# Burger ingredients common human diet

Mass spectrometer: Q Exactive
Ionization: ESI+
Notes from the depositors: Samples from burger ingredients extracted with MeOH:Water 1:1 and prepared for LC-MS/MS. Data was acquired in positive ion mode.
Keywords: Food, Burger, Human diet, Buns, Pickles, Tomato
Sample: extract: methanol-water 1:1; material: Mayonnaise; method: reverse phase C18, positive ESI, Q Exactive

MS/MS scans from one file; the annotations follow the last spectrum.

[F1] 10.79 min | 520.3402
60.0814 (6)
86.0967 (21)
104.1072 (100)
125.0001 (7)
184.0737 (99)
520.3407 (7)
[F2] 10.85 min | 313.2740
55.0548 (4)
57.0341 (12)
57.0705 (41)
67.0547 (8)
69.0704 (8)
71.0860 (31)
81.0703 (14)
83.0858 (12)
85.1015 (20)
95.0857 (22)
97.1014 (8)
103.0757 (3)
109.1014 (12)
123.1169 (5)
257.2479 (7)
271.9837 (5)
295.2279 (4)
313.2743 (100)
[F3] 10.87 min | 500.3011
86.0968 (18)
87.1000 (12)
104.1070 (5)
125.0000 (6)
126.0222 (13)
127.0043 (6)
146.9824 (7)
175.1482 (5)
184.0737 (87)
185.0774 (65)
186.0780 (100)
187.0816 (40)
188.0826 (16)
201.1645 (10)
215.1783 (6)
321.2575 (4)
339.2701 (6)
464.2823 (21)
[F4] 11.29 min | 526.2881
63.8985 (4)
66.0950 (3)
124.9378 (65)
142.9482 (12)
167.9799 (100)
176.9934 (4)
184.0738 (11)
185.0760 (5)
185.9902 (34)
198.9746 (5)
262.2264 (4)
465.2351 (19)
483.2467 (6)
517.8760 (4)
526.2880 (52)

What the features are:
F1 (520.3402): Assigned ions: 184.0737 C5H15NO4P+, 125.0001 C2H6O4P+, 104.1072 C5H14NO+, 86.0967 C5H12N+, 60.0814 C3H10N+. Fragments are those of a lysophosphatidylcholine. Mass fits LPC 18:2, C26H50NO7P, as [M+H]+.
F2 (313.2740): Assigned ions: 95.0857 C7H11+, 85.1015 C6H13+, 71.0860 C5H11+, 57.0705 C4H9+. Ion formula C19H37O3+; adduct and structure open. Possibly formed in the source.
F3 (500.3011): Not annotated.
F4 (526.2881): Unknown.
